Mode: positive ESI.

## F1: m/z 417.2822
417.282  100.0 C20H42NaO7+ precursor; 125.096  20.4; 109.101  17.2 C8H13+; 127.112  11.6 C8H15O+; 229.143  10.1 C12H21O4+;
383.243  7.8; 201.112  7.2 C10H17O4+; 107.086  6.0 C8H11+; 173.117  4.2 C9H17O3+; 81.070  4.1 C6H9+
ID: Likely formula C20H42O7 ([M+Na]+, ion C20H42NaO7+). Class: Organooxygen compounds. Another ion of the same compound would help confirm this. tR 4.8 min.

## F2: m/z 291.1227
125.096  100.0; 149.023  65.4 C8H5O3+; 107.086  41.1 C8H11+; 81.070  17.6 C6H9+; 97.102  11.8 C7H13+;
126.099  11.1; 99.044  8.1 C5H7O2+; 143.107  7.0 C8H15O2+; 101.060  6.4 C5H9O2+; 85.065  6.3 C5H9O+
ID: The ion is C16H19O5+. tR 3.2 min.

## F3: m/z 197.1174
123.081  100.0; 151.075  58.5 C9H11O2+; 140.047  41.9 C7H8O3+•; 105.070  25.2 C8H9+; 99.044  25.1 C5H7O2+;
95.086  23.4 C7H11+; 95.050  12.9 C6H7O+; 155.070  10.2 C8H11O3+; 124.084  9.6; 79.055  8.7 C6H7+
ID: The ion is C11H17O3+. tR 3.2 min.

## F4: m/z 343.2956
240.232  100.0 C15H30NO+; 241.235  20.2; 125.096  15.5; 161.073  15.1; 107.086  10.2 C8H11+;
179.083  6.7; 95.086  6.4 C7H11+; 149.023  6.4; 81.070  6.1 C6H9+; 109.101  5.6 C8H13+
ID: The ion is C19H39N2O3+. tR 4.3 min.

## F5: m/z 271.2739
240.232  100.0 C15H30NO+; 271.274  33.3 C16H35N2O+ precursor; 241.235  20.7; 254.247  12.8 C16H32NO+; 95.086  4.6 C7H11+;
109.101  4.3 C8H13+
ID: Likely formula C16H34N2O ([M+H]+, ion C16H35N2O+). tR 4.3 min.
Chance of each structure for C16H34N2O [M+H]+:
N-[3-(methylamino)propyl]dodecanamide, CCCCCCCCCCCC(=O)NCCCNC: 25%
not listed: 75%

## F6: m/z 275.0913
81.070  100.0 C6H9+; 127.075  80.3 C7H11O2+; 99.081  73.5; 85.029  52.3 C4H5O2+; 189.127  31.3;
109.065  23.6 C7H9O+; 85.065  14.6 C5H9O+; 176.047  13.8 C10H8O3+•; 151.039  10.8 C8H7O3+; 95.086  9.6 C7H11+
ID: Tentative composition C15H15O5+. tR 3.3 min.

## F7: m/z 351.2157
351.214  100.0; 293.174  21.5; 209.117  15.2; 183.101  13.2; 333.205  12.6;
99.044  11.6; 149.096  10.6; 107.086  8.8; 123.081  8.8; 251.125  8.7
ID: Not annotated. tR 3.5 min.

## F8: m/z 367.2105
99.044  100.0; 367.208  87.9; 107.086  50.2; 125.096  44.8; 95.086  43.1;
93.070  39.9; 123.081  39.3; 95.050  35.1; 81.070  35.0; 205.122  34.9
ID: Unassigned. tR 4.1 min.

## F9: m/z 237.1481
237.148  100.0 C14H21O3+ precursor; 139.075  69.1 C8H11O2+; 151.075  51.9 C9H11O2+; 219.138  51.8 C14H19O2+; 109.065  46.9 C7H9O+;
123.081  35.7; 95.086  33.4 C7H11+; 93.070  32.5 C7H9+; 149.096  32.3; 153.091  29.2 C9H13O2+
ID: The ion is C14H21O3+. tR 3.1 min.

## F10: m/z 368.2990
89.060  100.0 C4H9O2+; 133.086  50.3 C6H13O3+; 351.274  31.9 C18H39O6+; 125.096  21.1; 239.148  17.0 C10H23O6+;
189.112  16.7 C9H17O4+; 107.086  14.2 C8H11+; 95.086  12.9 C7H11+; 97.102  12.3 C7H13+; 109.101  11.0 C8H13+
ID: Likely formula C18H38O6 ([M+NH4]+, ion C18H42NO6+). Class: Organooxygen compounds. tR 4.8 min.
Chance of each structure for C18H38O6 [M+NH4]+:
3,6,9,12,15-Pentaoxatricosan-1-ol, CCCCCCCCOCCOCCOCCOCCOCCO: 36%
not listed: 64%

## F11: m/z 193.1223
123.044  100.0 C7H7O2+; 135.117  19.9 C10H15+; 105.070  16.0 C8H9+; 147.117  15.4 C11H15+; 133.101  15.3 C10H13+;
193.122  13.5 C12H17O2+ precursor; 107.086  13.5 C8H11+; 161.060  12.8; 93.070  12.5 C7H9+; 124.047  10.2
ID: The ion is C12H17O2+. tR 4.2 min.

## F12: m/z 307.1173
149.023  100.0 C8H5O3+; 81.070  82.9 C6H9+; 107.049  49.8 C7H7O+; 125.060  40.8 C7H9O2+; 131.049  38.8 C9H7O+;
99.081  31.1 C6H11O+; 173.096  20.3 C12H13O+; 187.112  16.7 C13H15O+; 175.075  16.2 C11H11O2+; 133.065  13.1 C9H9O+
ID: The ion is C16H19O6+. tR 3.3 min.

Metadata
Species named by the depositors: Bike
Mass spectrometer: Q Exactive
Study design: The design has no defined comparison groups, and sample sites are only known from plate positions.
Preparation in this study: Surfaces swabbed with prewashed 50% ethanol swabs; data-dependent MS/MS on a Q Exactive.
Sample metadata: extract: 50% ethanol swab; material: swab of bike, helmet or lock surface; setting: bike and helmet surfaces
Title: Wide MS Course Human Habitat Group 1
